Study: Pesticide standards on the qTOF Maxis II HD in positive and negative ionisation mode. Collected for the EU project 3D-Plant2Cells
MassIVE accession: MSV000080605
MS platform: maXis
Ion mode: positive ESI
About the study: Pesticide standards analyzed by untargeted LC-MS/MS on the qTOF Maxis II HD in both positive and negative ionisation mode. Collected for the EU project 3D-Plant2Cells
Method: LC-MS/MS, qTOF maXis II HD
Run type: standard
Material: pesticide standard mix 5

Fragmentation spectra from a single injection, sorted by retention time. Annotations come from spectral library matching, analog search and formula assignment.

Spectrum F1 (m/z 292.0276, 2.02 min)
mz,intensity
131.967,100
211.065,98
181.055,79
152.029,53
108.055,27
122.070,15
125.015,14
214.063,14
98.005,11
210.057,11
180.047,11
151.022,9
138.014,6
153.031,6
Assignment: [M+H]+, C8H10ClN5O3S, CN1COCN(Cc2cnc(Cl)s2)C1=N[N+](=O)[O-], Thiamethoxam [level 2].
Peaks: 108.055 C5H6N3+ (loss of C3H5ClN2O3S); 131.967 C4H3ClNS+ from *Cc1cnc(Cl)s1; 138.014 C4H9ClNS+ (loss of C4H2N4O3); 152.029 C6H6N3S+ (loss of C2H5ClN2O3); 180.047 C7H8N4S+•; 181.055 C7H9N4S+ (loss of CH2ClNO3); 211.065 C8H11N4OS+ (loss of ClNO2); 214.063 C8H11ClN4O+•

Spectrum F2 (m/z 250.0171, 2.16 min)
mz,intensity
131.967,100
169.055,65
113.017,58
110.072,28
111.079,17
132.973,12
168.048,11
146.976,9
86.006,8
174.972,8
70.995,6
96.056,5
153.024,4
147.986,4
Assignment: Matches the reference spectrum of Clothianidin. Formula C6H8ClN5O2S, ion [M+H]+, structure CN=C(NCc1cnc(Cl)s1)N[N+](=O)[O-].
Peaks: 70.995 C3H3S+ (loss of C3H6ClN5O2); 86.006 C3H4NS+ (loss of C3H5ClN4O2); 96.056 C4H6N3+ (loss of C2H3ClN2O2S); 110.072 C5H8N3+ (loss of CHClN2O2S); 113.017 C4H5N2S+ (loss of C2H4ClN3O2); 131.967 C4H3ClNS+ from *Cc1cnc(Cl)s1; 153.024 C5H5N4S+ (loss of CH4ClNO2); 169.055 C6H9N4S+ (loss of ClNO2)

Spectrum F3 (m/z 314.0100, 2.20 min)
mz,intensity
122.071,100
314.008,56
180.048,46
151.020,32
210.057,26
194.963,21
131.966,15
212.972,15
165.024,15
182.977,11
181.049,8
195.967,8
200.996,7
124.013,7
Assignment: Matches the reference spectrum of Thiamethoxam. Formula C8H10ClN5O3S, ion [M+Na]+, structure s1c(CN2COCN(C)C2=N[N+](=O)[O-])cnc1Cl.
Peaks: 122.071 C6H8N3+ (loss of C2H2ClN2NaO3S); 131.966 C4H3ClNS+ from *Cc1cnc(Cl)s1; 165.024 C6H5N4S+ (loss of C2H5ClNNaO3); 180.048 C7H8N4S+•; 194.963 C4H4ClN2O3S+ (loss of C4H6N3Na); 210.057 C8H10N4OS+•; 314.008 C8H10ClN5NaO3S+ precursor

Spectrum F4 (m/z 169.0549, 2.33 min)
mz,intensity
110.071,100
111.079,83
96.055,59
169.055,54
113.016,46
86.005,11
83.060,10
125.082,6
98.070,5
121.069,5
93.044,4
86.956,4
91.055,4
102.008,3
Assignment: Likely formula C6H8N4S ([M+H]+, ion C6H9N4S+). Estimated probability 0.91.
Peaks: 83.060 C4H7N2+ (loss of C2H2N2S); 96.055 C4H6N3+ (loss of C2H3NS); 110.071 C5H8N3+ (loss of CHNS); 113.016 C4H5N2S+ (loss of C2H4N2); 125.082 C5H9N4+ (loss of CS); 169.055 C6H9N4S+ precursor

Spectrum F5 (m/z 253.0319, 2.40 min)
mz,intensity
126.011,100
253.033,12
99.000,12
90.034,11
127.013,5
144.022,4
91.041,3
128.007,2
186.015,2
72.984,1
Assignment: thiacloprid, C10H9ClN4S, [M+H]+, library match (level 2). SMILES N#CN=C1SCCN1Cc1ccc(Cl)nc1.
Peaks: 72.984 C3H2Cl+ (loss of C7H8N4S); 90.034 C6H4N+ (loss of C4H6ClN3S); 99.000 C5H4Cl+ (loss of C5H6N4S); 126.011 C6H5ClN+ from *Cc1ccc(Cl)nc1; 186.015 C8H9ClNS+ (loss of C2HN3); 253.033 C10H10ClN4S+ precursor
